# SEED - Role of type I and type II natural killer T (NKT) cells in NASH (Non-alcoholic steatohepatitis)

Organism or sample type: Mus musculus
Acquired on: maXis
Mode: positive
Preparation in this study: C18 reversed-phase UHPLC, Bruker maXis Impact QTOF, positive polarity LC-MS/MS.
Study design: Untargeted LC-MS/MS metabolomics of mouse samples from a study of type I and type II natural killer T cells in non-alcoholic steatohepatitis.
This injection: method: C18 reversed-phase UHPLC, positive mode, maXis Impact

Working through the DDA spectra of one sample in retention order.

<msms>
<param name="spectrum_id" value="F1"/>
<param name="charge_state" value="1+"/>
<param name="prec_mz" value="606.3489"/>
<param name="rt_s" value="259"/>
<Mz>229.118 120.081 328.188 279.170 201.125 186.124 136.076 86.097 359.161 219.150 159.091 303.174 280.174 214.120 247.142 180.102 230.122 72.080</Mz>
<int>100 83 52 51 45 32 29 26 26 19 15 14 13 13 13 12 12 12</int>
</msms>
Ion C30H48N5O8+, likely [M+H]+ of C30H47N5O8; structure open. Class: Polypeptides. (p = 0.96).
Assigned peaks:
  72.080 = C4H10N+
  86.097 = C5H12N+
  120.081 = C8H10N+
  136.076 = C8H10NO+
  159.091 = C10H11N2+
  180.102 = C10H14NO2+
  186.124 = C8H16N3O2+
  201.125 = C9H17N2O3+
  214.120 = C9H16N3O3+
  219.150 = C13H19N2O+
  229.118 = C10H17N2O4+
  247.142 = C9H19N4O4+
  328.188 = C15H26N3O5+
  359.161 = C19H23N2O5+

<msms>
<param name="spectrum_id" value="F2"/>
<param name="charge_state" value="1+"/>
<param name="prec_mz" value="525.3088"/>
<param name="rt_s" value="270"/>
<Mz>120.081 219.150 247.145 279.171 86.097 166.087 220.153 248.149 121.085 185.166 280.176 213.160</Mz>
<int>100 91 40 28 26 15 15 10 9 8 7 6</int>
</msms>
Ion formula C29H41N4O5+; adduct and structure open. Class: Polypeptides. (p = 0.99).
Assigned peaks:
  86.097 = C5H12N+
  120.081 = C8H10N+
  166.087 = C9H12NO2+
  185.166 = C10H21N2O+
  213.160 = C11H21N2O2+
  219.150 = C13H19N2O+
  247.145 = C14H19N2O2+
  279.171 = C15H23N2O3+

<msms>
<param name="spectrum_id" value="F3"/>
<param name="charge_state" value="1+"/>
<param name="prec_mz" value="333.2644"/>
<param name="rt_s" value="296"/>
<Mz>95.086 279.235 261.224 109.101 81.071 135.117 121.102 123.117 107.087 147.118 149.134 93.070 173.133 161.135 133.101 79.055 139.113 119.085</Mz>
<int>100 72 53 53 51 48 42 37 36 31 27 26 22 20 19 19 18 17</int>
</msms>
Level 3: related to the [M+H]+ ion of 8-hydroxy-8-(3-octyloxiran-2-yl)octanoic acid, CCCCCCCCC1OC1C(O)CCCCCCC(=O)O, with +H2O (+18.0106 Da). Ion formula C18H37O5+. The scaffold is a hypothesis.
Assigned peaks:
  79.055 = C6H7+
  81.071 = C6H9+
  93.070 = C7H9+
  95.086 = C7H11+
  107.087 = C8H11+
  109.101 = C8H13+
  119.085 = C9H11+
  121.102 = C9H13+
  123.117 = C9H15+
  135.117 = C10H15+
  139.113 = C9H15O+
  147.118 = C11H15+
  173.133 = C13H17+
  261.224 = C18H29O+ loss of H8O4
  279.235 = C18H31O2+ loss of 3 H2O

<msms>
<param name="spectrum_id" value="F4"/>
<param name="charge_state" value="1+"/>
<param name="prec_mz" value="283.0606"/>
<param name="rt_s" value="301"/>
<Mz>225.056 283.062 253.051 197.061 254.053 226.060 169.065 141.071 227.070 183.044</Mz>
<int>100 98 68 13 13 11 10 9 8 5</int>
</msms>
Ion C16H11O5+, likely [M+H]+ of C16H10O5; structure open. Class: Isoflavonoids. (p = 0.98).
Possible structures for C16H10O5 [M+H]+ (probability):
  Pseudobaptigenin, O=c1c(-c2ccc3c(c2)OCO3)coc2cc(O)ccc12, p=0.21
  Dehydromaackiain, Oc1ccc2c(c1)OCc1c-2oc2cc3c(cc12)OCO3, p=0.06
  other, p=0.73
Assigned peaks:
  169.065 = C12H9O+
  183.044 = C12H7O2+
  197.061 = C13H9O2+ loss of C3H2O3
  225.056 = C14H9O3+ loss of C2H2O2
  253.051 = C15H9O4+ loss of CH2O
  283.062 = precursor

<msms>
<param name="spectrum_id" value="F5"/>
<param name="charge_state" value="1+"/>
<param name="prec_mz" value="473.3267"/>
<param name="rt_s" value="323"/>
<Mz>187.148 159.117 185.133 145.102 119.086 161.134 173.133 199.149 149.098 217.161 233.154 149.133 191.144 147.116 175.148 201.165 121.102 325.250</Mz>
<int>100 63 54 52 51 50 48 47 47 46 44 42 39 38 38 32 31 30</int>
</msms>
Ion C29H45O5+, likely [M+H]+ of C29H44O5; structure open. (p = 0.88).
Assigned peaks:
  119.086 = C9H11+
  121.102 = C9H13+
  145.102 = C11H13+
  149.133 = C11H17+
  159.117 = C12H15+
  161.134 = C12H17+
  173.133 = C13H17+
  175.148 = C13H19+
  185.133 = C14H17+
  187.148 = C14H19+
  191.144 = C13H19O+
  199.149 = C15H19+
  201.165 = C15H21+
  217.161 = C15H21O+
  233.154 = C15H21O2+

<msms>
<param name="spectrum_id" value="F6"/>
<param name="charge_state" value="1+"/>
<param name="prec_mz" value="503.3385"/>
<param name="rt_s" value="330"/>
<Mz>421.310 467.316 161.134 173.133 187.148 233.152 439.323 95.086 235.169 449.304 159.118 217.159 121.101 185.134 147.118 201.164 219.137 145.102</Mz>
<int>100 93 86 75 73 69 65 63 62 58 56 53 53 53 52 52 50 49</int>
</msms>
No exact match. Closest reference: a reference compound, CC1CCC2(C(=O)O)CCC3(C)C(=CCC4C5(C)C(O)C(O)C(O)C(C)(C)C5CCC43C)C2C1(C)O ([M+H]+ 505.3524), shifted by -2.0157 (-H2). That gives C30H46O6 ([M+H]+). The scaffold is a hypothesis.
Assigned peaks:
  95.086 = C7H11+
  121.101 = C9H13+
  145.102 = C11H13+
  147.118 = C11H15+
  159.118 = C12H15+
  161.134 = C12H17+
  173.133 = C13H17+
  185.134 = C14H17+
  187.148 = C14H19+
  201.164 = C15H21+
  217.159 = C15H21O+
  421.310 = C29H41O2+ loss of CH6O4
  439.323 = C29H43O3+ loss of CH2O2 + H2O
  449.304 = C30H41O3+ loss of 3 H2O
  467.316 = C30H43O4+ loss of 2 H2O

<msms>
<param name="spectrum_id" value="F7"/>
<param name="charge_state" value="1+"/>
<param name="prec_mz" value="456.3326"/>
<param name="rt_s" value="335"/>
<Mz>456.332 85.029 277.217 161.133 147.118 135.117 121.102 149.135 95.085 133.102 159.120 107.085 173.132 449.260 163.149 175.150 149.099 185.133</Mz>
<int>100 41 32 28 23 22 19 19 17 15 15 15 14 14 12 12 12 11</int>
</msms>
[M+H]+ of CAR 18:2;O2, C25H45NO6 (rule-based lipid annotation). The places of the oxygens and of any double bond are not determined.
Assigned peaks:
  85.029 = C4H5O2+
  95.085 = C7H11+
  107.085 = C8H11+
  121.102 = C9H13+
  133.102 = C10H13+
  135.117 = C10H15+
  147.118 = C11H15+
  161.133 = C12H17+
  163.149 = C12H19+
  173.132 = C13H17+
  185.133 = C14H17+
  277.217 = C18H29O2+
  456.332 = precursor

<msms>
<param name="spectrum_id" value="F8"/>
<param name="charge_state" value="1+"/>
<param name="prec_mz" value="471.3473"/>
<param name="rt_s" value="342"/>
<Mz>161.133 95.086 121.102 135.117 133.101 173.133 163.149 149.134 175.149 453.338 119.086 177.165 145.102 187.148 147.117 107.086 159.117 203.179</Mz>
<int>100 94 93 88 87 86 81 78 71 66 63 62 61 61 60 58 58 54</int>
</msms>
Ion C30H47O4+, likely [M+H]+ of C30H46O4; structure open. (p = 0.78).
Assigned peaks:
  95.086 = C7H11+
  107.086 = C8H11+
  119.086 = C9H11+
  121.102 = C9H13+
  133.101 = C10H13+
  135.117 = C10H15+
  145.102 = C11H13+
  147.117 = C11H15+
  149.134 = C11H17+
  159.117 = C12H15+
  161.133 = C12H17+
  163.149 = C12H19+
  173.133 = C13H17+
  175.149 = C13H19+
  177.165 = C13H21+
  187.148 = C14H19+
  203.179 = C15H23+
  453.338 = C30H45O3+ loss of H2O

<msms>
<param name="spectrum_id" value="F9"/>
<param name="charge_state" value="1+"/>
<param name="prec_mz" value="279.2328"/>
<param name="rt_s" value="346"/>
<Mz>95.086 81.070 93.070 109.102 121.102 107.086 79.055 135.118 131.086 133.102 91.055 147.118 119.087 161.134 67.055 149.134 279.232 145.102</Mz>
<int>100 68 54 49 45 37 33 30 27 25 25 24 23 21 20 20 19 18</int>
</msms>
Ion formula C18H31O2+; adduct and structure open. Class: Fatty Acyls. (p = 1.00).
Assigned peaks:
  67.055 = C5H7+
  79.055 = C6H7+
  81.070 = C6H9+
  91.055 = C7H7+
  93.070 = C7H9+
  95.086 = C7H11+
  107.086 = C8H11+
  109.102 = C8H13+
  119.087 = C9H11+
  121.102 = C9H13+
  131.086 = C10H11+
  133.102 = C10H13+
  135.118 = C10H15+
  145.102 = C11H13+
  147.118 = C11H15+
  149.134 = C11H17+
  161.134 = C12H17+
  279.232 = precursor

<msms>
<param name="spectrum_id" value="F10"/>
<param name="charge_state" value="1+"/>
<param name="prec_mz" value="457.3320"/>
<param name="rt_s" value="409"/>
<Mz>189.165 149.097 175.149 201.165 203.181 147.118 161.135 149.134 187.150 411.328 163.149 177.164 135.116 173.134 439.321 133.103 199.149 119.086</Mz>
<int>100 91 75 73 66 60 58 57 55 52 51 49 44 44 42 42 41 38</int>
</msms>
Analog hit: 3-Hydroxy-11-ursen-28,13-olide | CC1CCC23CCC4(C)C5(C)CCC6C(C)(C)C(O)CCC6(C)C5C=CC4(OC2=O)C3C1C | [M+H]+ | delta +1.9793 | +O -CH2. Ion C29H45O4+, neutral C29H44O4. Treat the relationship as a lead only.
Assigned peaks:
  119.086 = C9H11+
  147.118 = C11H15+
  149.097 = C10H13O+
  149.134 = C11H17+
  163.149 = C12H19+
  173.134 = C13H17+
  175.149 = C13H19+
  177.164 = C13H21+
  187.150 = C14H19+
  189.165 = C14H21+
  201.165 = C15H21+
  203.181 = C15H23+
  411.328 = C28H43O2+ loss of CH2O2
  439.321 = C29H43O3+ loss of H2O

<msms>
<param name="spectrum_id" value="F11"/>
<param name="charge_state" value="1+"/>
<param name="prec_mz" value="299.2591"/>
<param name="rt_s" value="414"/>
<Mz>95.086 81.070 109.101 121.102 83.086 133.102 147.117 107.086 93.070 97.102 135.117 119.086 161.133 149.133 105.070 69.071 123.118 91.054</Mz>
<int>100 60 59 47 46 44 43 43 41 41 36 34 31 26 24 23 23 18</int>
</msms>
Ion formula C18H35O3+; adduct and structure open. (p = 1.00).
Assigned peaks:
  69.071 = C5H9+
  81.070 = C6H9+
  83.086 = C6H11+
  91.054 = C7H7+
  93.070 = C7H9+
  95.086 = C7H11+
  97.102 = C7H13+
  105.070 = C8H9+
  107.086 = C8H11+
  109.101 = C8H13+
  119.086 = C9H11+
  121.102 = C9H13+
  123.118 = C9H15+
  133.102 = C10H13+
  135.117 = C10H15+
  147.117 = C11H15+
  149.133 = C11H17+
  161.133 = C12H17+

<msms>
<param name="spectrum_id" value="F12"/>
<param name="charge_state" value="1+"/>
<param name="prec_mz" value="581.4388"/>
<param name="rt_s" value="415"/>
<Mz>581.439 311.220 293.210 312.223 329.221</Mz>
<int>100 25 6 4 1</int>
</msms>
Ion C32H62NaO7+, likely [M+Na]+ of C32H62O7; structure open. (p = 0.94).
Assigned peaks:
  293.210 = C16H30NaO3+
  311.220 = C16H32NaO4+
  581.439 = precursor

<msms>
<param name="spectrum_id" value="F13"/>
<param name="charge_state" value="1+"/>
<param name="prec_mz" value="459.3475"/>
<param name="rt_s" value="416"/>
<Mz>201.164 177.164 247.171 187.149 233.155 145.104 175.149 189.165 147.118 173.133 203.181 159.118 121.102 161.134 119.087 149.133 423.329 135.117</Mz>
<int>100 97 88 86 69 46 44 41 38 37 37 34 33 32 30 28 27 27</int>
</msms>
Ion C29H47O4+, likely [M+H]+ of C29H46O4; structure open. Class: Prenol lipids. (p = 0.99).
Assigned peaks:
  121.102 = C9H13+
  135.117 = C10H15+
  147.118 = C11H15+
  149.133 = C11H17+
  159.118 = C12H15+
  161.134 = C12H17+
  173.133 = C13H17+
  175.149 = C13H19+
  177.164 = C13H21+
  187.149 = C14H19+
  189.165 = C14H21+
  201.164 = C15H21+
  203.181 = C15H23+
  233.155 = C15H21O2+
  247.171 = C16H23O2+
  423.329 = C29H43O2+ loss of 2 H2O

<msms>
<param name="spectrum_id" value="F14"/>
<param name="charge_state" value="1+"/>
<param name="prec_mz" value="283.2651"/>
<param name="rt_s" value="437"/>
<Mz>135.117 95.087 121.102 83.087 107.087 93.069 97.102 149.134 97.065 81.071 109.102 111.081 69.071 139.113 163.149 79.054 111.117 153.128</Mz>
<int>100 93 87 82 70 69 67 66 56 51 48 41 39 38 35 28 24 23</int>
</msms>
Ion C18H35O2+, likely [M+H]+ of C18H34O2; structure open. Class: Fatty Acyls. (p = 0.86).
Assigned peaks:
  69.071 = C5H9+
  79.054 = C6H7+
  81.071 = C6H9+
  83.087 = C6H11+
  93.069 = C7H9+
  95.087 = C7H11+
  97.065 = C6H9O+
  97.102 = C7H13+
  107.087 = C8H11+
  109.102 = C8H13+
  111.081 = C7H11O+
  111.117 = C8H15+
  121.102 = C9H13+
  135.117 = C10H15+
  139.113 = C9H15O+
  149.134 = C11H17+
  153.128 = C10H17O+
